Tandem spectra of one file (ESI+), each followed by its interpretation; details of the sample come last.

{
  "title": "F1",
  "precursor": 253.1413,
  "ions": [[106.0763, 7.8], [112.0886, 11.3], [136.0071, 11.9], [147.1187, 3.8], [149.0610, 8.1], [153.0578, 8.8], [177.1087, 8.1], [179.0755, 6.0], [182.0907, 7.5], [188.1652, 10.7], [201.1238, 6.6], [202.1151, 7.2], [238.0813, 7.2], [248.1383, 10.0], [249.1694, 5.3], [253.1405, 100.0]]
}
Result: Unassigned. Observed at 3.2 min.

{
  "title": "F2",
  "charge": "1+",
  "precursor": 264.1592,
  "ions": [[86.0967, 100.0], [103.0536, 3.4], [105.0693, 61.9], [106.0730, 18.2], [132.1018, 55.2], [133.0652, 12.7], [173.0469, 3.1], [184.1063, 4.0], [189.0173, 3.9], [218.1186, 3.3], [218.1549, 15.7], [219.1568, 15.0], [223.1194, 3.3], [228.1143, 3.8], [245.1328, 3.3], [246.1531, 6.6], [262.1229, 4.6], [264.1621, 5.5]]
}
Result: C15H22NO3+; most likely C15H21NO3 as [M+H]+. No structure assigned. Class: Carboxylic acids and derivatives. Observed at 3.2 min.
Peaks: 218.1549 C14H20NO+ loss of CH2O2; 133.0652 C9H9O+ loss of C6H13NO2; 132.1018 C6H14NO2+ loss of C9H8O; 105.0693 C8H9+ loss of C7H13NO3; 86.0967 C5H12N+ loss of C10H10O3

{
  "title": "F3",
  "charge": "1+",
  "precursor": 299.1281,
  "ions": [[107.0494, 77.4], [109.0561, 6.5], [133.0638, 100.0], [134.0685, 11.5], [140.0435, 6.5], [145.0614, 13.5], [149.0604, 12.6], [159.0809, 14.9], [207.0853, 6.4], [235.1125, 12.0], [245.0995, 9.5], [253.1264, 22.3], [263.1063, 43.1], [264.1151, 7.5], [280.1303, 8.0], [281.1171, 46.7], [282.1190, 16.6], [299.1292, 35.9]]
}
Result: Level 3: C18H18O4 | [M+H]+ | Enterolactone or isomer | O=C1OCC(Cc2cccc(O)c2)C1Cc1cccc(O)c1. Observed at 3.1 min.
Peaks: 299.1292 C18H19O4+ precursor; 281.1171 C18H17O3+ loss of H2O; 263.1063 C18H15O2+ loss of 2 H2O; 235.1125 C17H15O+ loss of CH2O2 + H2O; 159.0809 C11H11O+ loss of C7H8O3; 149.0604 C9H9O2+ loss of C9H10O2; 133.0638 C9H9O+ loss of C9H10O3; 107.0494 C7H7O+ loss of C11H12O3

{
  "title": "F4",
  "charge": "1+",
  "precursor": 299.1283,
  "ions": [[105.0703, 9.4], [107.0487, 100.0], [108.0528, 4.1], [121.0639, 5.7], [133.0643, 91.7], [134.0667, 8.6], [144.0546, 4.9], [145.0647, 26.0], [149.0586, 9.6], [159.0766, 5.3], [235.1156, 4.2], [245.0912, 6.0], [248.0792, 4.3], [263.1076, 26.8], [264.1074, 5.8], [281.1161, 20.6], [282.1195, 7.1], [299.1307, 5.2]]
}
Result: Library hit: Enterolactone; C18H18O4; [M+H]+; C1(Cc2cccc(O)c2)C(=O)OCC1Cc1cccc(O)c1. Regioisomers cannot be ruled out by MS2. Belongs to Lignans, neolignans and related compounds / Furanoid lignans. Observed at 3.1 min.
Peaks: 299.1307 C18H19O4+ precursor; 281.1161 C18H17O3+ loss of H2O; 263.1076 C18H15O2+ loss of 2 H2O; 149.0586 C9H9O2+ loss of C9H10O2; 145.0647 C10H9O+ loss of C8H10O3; 133.0643 C9H9O+ loss of C9H10O3; 121.0639 C8H9O+ loss of C10H10O3; 107.0487 C7H7O+ loss of C11H12O3; 105.0703 C8H9+ loss of C10H10O4

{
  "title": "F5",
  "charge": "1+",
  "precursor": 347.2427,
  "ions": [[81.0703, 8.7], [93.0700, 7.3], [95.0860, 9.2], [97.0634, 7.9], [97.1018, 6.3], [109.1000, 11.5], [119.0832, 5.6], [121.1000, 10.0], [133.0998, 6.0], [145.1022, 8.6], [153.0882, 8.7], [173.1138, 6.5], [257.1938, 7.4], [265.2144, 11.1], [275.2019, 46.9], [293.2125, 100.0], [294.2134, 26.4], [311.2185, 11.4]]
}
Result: C18H35O6+; most likely C18H34O6 as [M+H]+. No structure assigned. Observed at 3.0 min.
Peaks: 293.2125 C18H29O3+ loss of 3 H2O; 265.2144 C17H29O2+ loss of CH6O4; 133.0998 C10H13+; 121.1000 C9H13+; 109.1000 C8H13+; 97.1018 C7H13+; 95.0860 C7H11+; 93.0700 C7H9+; 81.0703 C6H9+
Ranked candidates for C18H34O6 [M+H]+: Phloionic acid, O=C(O)CCCCCCCC(O)C(O)CCCCCCCC(=O)O, p=45%; 13-(2,3-dihydroxycyclopentyl)-6,7-dihydroxytridecanoic acid, O=C(O)CCCCC(O)C(O)CCCCCCC1CCC(O)C1O, p=5%; none of these, p=50%

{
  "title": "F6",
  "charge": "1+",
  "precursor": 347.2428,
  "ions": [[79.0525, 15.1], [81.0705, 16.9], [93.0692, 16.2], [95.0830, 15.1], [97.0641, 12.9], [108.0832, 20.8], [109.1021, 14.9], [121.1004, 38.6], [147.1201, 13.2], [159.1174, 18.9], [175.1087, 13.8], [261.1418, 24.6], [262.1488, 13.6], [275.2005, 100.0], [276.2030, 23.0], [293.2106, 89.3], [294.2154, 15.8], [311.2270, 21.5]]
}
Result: C18H35O6+; most likely C18H34O6 as [M+H]+. No structure assigned. Observed at 3.0 min.
Peaks: 293.2106 C18H29O3+ loss of 3 H2O; 275.2005 C18H27O2+ loss of H8O4; 159.1174 C12H15+ loss of C6H20O6; 121.1004 C9H13+; 97.0641 C6H9O+; 93.0692 C7H9+; 81.0705 C6H9+
Ranked candidates for C18H34O6 [M+H]+: Phloionic acid, O=C(O)CCCCCCCC(O)C(O)CCCCCCCC(=O)O, p=39%; CCCCCC(O)C(O)C1OC1C(O)CCCCCCCC(=O)O, p=5%; none of these, p=56%

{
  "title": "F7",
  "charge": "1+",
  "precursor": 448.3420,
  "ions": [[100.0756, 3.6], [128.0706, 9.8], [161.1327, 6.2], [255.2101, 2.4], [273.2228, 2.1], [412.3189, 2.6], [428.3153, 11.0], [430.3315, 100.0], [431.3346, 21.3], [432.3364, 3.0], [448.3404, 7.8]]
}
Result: Ion formula C27H46NO4+; adduct and structure open. Observed at 2.8 min.
Peaks: 448.3404 C27H46NO4+ precursor; 430.3315 C27H44NO3+ loss of H2O; 161.1327 C12H17+; 128.0706 C6H10NO2+

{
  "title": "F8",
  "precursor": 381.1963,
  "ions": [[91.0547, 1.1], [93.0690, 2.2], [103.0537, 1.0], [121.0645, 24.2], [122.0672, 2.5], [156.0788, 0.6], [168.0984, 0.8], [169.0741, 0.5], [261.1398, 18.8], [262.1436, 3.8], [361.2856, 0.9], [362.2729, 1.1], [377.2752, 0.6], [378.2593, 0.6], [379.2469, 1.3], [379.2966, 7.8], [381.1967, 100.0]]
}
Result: No annotation. Observed at 3.1 min.

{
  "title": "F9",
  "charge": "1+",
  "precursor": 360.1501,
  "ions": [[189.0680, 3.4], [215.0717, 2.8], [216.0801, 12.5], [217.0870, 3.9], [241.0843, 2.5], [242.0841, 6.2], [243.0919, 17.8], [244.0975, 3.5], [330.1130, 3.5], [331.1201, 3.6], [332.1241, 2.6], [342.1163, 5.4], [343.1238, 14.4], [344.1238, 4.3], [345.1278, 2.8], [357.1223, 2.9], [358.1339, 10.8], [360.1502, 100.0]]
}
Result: C25H18N3+; most likely C25H17N3 as [M+H]+. No structure assigned. Observed at 3.2 min.
Peaks: 360.1502 C25H18N3+ precursor; 343.1238 C25H15N2+ loss of NH3; 342.1163 C25H14N2+•; 331.1201 C24H15N2+ loss of CH3N; 330.1130 C24H14N2+•; 243.0919 C17H11N2+ loss of C8H7N; 242.0841 C17H10N2+•; 217.0870 C16H11N+•; 216.0801 C16H10N+ loss of C9H8N2; 215.0717 C16H9N+•
Ranked candidates for C25H17N3 [M+H]+: Turbomycin A, C1=Nc2ccccc2C1=C(c1c[nH]c2ccccc12)c1c[nH]c2ccccc12, p=23%; 2,3-bis(1H-indol-3-yl)quinoline, c1ccc2nc(-c3c[nH]c4ccccc34)c(-c3c[nH]c4ccccc34)cc2c1, p=11%; 2-[bis(1H-indol-2-yl)methylidene]indole, C1=c2ccccc2=NC1=C(c1cc2ccccc2[nH]1)c1cc2ccccc2[nH]1, p=5%; none of these, p=61%

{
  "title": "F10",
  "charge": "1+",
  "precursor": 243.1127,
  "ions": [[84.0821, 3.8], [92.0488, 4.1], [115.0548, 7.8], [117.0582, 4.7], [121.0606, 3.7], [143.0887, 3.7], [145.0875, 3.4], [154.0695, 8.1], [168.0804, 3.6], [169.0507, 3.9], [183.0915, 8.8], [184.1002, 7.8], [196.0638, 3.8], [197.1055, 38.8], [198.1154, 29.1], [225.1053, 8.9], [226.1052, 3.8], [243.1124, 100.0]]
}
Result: C14H15N2O2+; most likely C14H14N2O2 as [M+H]+. No structure assigned. Observed at 2.9 min.
Peaks: 243.1124 C14H15N2O2+ precursor; 198.1154 C13H14N2+•; 197.1055 C13H13N2+ loss of CH2O2; 184.1002 C12H12N2+•; 183.0915 C12H11N2+ loss of C2H4O2; 169.0507 C11H7NO+•; 168.0804 C12H10N+ loss of C2H5NO2; 115.0548 C9H7+ loss of C5H8N2O2; 92.0488 C6H6N+ loss of C8H9NO2

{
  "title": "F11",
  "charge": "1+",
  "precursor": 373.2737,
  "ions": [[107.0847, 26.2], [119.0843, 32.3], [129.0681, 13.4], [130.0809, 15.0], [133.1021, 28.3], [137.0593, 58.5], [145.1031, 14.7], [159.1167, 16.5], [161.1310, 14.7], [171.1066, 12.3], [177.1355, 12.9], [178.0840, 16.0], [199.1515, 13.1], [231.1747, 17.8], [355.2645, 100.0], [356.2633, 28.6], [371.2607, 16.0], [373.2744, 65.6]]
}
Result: Ion formula C24H37O3+; adduct and structure open. Observed at 3.1 min.
Peaks: 373.2744 C24H37O3+ precursor; 355.2645 C24H35O2+ loss of H2O; 231.1747 C16H23O+ loss of C8H14O2; 161.1310 C12H17+; 159.1167 C12H15+; 137.0593 C8H9O2+; 119.0843 C9H11+; 107.0847 C8H11+

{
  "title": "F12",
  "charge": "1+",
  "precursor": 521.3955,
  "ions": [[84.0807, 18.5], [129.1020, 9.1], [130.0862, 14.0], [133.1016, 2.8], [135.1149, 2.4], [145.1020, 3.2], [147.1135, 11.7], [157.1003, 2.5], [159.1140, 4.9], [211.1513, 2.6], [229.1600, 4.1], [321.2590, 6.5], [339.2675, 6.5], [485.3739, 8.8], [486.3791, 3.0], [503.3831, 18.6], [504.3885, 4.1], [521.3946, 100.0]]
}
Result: C30H53N2O5+; most likely C30H52N2O5 as [M+H]+. No structure assigned. Class: Steroids and steroid derivatives. Observed at 3.1 min.
Peaks: 521.3946 C30H53N2O5+ precursor; 503.3831 C30H51N2O4+ loss of H2O; 485.3739 C30H49N2O3+ loss of 2 H2O; 157.1003 C12H13+; 147.1135 C6H15N2O2+; 133.1016 C10H13+; 130.0862 C6H12NO2+; 129.1020 C6H13N2O+; 84.0807 C5H10N+

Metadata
Organism: Homo sapiens
Instrument: maXis
Study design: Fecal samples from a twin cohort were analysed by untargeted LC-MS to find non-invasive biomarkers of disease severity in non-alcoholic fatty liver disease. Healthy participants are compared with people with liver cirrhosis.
Run details: material: feces; clinical group: healthy; extract: methanol-water (1:1); method: reverse phase C18, ESI positive, maXis II
Title: twin study
